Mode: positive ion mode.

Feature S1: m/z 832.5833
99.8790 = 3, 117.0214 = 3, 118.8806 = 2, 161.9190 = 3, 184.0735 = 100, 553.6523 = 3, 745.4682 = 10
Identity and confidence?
PC 40:7, C48H82NO8P, [M+H]+; phosphatidylcholine by its class-specific fragments.

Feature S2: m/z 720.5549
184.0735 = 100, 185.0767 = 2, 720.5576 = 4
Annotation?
Lipid PC 31:0 (C39H78NO8P, [M+H]+); chains and positions are not fixed. Estimated probability 0.99.

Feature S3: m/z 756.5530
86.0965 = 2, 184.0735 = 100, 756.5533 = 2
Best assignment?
Ion C42H79NO8P+, likely [M+H]+ of C42H78NO8P; structure open. Class: Glycerophospholipids. Estimated probability 0.95.

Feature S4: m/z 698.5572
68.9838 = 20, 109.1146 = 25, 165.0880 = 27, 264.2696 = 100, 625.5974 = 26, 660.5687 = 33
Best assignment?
HexCer 18:1;O2/16:1, C40H75NO8, [M+H]+; hexosylceramide by its class-specific fragments. Double-bond positions are not determined.

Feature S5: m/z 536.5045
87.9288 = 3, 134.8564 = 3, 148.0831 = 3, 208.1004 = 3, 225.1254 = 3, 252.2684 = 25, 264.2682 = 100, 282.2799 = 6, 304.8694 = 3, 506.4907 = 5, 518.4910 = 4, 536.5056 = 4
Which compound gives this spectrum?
Assigned ions: 282.2799 C18H36NO+, 264.2682 C18H34N+, 252.2684 C17H34N+. [M+H]+ of Cer 18:1;O2/16:1, C34H65NO3 (rule-based lipid annotation).

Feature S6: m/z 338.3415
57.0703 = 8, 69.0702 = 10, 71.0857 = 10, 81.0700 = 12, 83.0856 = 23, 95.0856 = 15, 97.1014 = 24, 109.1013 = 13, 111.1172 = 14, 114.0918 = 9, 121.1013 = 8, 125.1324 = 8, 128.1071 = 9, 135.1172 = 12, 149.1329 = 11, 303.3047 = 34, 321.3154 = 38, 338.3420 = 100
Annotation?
FA 22:1 amide, C22H43NO, [M+H]+ (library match).

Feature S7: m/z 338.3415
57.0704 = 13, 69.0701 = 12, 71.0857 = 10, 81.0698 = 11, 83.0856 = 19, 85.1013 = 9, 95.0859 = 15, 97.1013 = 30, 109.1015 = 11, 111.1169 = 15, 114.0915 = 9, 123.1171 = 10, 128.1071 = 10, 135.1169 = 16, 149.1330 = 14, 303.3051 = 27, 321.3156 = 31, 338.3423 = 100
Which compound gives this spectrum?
FA 22:1 amide, C22H43NO, [M+H]+ (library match).

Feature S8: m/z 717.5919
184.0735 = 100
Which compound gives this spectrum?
Ion C40H82N2O6P+, likely [M+H]+ of C40H81N2O6P; structure open. Estimated probability 0.94.

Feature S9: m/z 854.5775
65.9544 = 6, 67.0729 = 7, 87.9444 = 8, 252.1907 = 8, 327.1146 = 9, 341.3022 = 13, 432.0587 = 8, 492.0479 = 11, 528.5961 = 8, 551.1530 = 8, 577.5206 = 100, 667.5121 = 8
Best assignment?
Fragments are those of a phosphatidylinositol. Mass fits PI 34:1, C43H81O13P, as [M+NH4]+. Sum composition; the individual chains are not resolved.

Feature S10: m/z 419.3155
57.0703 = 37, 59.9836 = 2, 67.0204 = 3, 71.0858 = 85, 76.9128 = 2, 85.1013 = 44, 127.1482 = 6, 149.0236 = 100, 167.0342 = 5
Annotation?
Precursor ion composition C26H43O4+; no structure assigned.

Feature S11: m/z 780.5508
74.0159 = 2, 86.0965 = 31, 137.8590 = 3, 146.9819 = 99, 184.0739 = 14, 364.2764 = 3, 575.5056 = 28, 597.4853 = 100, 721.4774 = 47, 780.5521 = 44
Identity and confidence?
Peaks explained: 721.4774 C39H71NaO8P+, 575.5056 C37H67O4+, 146.9819 C2H5NaO4P+, 86.0965 C5H12N+. Ion C42H80NNaO8P+, likely [M+Na]+ of C42H80NO8P; structure open. Estimated probability 0.98.

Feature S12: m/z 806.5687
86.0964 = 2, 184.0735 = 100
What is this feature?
Lipid: PC 38:6 (C46H80NO8P, [M+H]+). Only the total of carbons and double bonds is known.

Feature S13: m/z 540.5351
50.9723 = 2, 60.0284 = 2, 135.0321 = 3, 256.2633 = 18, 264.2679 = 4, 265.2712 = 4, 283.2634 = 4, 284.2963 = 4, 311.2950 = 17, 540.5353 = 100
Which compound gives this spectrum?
Assigned ions: 311.2950 C20H39O2+, 284.2963 C18H38NO+, 256.2633 C16H34NO+. Composition C34H70NO3+; not identified further. Estimated probability 0.99.

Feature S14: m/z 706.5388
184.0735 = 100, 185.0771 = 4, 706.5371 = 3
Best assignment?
Ion C38H77NO8P+, likely [M+H]+ of C38H76NO8P; structure open. Estimated probability 0.97.

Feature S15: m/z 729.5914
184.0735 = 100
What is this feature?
Lipid SM 36:2;O2 (C41H81N2O6P, [M+H]+); chains and positions are not fixed. Estimated probability 0.98.

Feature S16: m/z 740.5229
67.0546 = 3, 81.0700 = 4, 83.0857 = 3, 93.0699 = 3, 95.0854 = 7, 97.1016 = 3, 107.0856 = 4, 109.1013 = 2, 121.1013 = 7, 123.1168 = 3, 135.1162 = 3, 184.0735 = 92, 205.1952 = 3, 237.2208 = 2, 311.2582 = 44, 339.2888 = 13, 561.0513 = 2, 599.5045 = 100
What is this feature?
Fragments: 599.5045 C39H67O4+, 339.2888 C21H39O3+, 311.2582 C19H35O3+, 184.0735 C5H15NO4P+, 121.1013 C9H13+, 95.0854 C7H11+. Composition C41H75NO8P+; not identified further. Estimated probability 1.00.

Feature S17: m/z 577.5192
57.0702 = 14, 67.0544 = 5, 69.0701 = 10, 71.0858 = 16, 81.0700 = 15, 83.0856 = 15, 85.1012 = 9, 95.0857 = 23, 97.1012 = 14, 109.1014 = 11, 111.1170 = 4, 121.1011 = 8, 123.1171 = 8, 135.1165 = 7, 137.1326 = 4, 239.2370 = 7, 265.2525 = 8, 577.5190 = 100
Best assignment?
Composition C37H69O4+; not identified further. Class: Glycerolipids. Estimated probability 1.00.

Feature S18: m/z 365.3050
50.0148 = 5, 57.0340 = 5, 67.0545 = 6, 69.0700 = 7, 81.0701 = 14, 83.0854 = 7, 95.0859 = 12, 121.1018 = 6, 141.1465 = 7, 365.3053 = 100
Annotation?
Ion formula probably C23H41O3+. May be an in-source fragment. Estimated probability 0.74.

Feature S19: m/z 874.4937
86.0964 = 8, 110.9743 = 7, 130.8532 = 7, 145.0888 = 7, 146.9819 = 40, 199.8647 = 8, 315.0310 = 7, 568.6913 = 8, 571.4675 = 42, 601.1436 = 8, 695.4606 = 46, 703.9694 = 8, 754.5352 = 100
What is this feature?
Unassigned.

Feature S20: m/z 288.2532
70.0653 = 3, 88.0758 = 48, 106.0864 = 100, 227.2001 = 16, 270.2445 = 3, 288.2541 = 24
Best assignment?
Level 2: Lauryl diethanolamide | C16H33NO3 | [M+H]+ | C(CCCCCCCC)CCC(=O)N(CCO)CCO Chain isomers are possible.

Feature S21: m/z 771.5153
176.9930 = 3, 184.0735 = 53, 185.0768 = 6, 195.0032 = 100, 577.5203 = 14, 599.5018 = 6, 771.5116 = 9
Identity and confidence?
Unknown.

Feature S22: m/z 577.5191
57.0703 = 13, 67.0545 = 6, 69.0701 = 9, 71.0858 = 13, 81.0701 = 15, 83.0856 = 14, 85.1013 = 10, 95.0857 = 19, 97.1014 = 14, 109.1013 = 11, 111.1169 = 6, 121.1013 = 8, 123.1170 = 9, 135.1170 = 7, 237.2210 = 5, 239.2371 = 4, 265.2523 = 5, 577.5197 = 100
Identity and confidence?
Peaks explained: 95.0857 C7H11+, 81.0701 C6H9+. Composition C37H69O4+; not identified further. Class: Glycerolipids. Estimated probability 1.00.

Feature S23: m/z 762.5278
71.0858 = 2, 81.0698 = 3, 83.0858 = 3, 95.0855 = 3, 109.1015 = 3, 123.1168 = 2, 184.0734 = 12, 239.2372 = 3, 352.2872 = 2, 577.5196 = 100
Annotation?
Fragments are those of a phosphatidylserine. Mass fits PS 34:1, C40H76NO10P, as [M+H]+.

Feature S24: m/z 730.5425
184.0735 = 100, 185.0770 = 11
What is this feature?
Composition C40H77NO8P+; not identified further. Class: Glycerophospholipids. Estimated probability 0.99.

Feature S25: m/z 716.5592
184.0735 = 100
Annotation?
Level 3: PC O-32:2 | C40H78NO7P | [M+H]+.

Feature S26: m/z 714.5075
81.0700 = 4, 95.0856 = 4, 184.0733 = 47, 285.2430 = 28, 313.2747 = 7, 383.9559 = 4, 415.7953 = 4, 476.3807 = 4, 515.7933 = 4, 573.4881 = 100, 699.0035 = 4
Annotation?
Composition C39H73NO8P+; not identified further. Class: Glycerophospholipids. Estimated probability 1.00.

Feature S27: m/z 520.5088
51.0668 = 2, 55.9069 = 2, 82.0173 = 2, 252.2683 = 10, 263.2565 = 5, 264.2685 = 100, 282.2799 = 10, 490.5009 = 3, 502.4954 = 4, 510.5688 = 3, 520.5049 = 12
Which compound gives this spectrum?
Assigned ions: 282.2799 C18H36NO+, 264.2685 C18H34N+. Composition C34H66NO2+; not identified further. Estimated probability 1.00.

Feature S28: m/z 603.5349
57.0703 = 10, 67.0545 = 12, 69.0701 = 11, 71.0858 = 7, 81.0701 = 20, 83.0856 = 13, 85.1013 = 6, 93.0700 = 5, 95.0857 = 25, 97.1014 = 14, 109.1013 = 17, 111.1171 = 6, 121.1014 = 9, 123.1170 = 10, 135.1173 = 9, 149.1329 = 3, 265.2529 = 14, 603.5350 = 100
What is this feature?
Peaks explained: 95.0857 C7H11+, 81.0701 C6H9+. Composition C39H71O4+; not identified further. Estimated probability 1.00.

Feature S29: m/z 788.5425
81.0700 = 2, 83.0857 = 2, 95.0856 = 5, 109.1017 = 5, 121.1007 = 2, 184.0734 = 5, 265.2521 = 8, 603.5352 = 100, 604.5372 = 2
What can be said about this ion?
Fragments are those of a phosphatidylserine. Mass fits PS 36:2, C42H78NO10P, as [M+H]+. Only the total of carbons and double bonds is known.

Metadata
Sample origin: Homo sapiens
MS platform: Thermo Q Exactive Orbitrap
Method: positive polarity, reversed-phase C18
Material: LNCaP AI cells
Extract: butanol-methanol (1:1)
Strain: LNCaP AI
This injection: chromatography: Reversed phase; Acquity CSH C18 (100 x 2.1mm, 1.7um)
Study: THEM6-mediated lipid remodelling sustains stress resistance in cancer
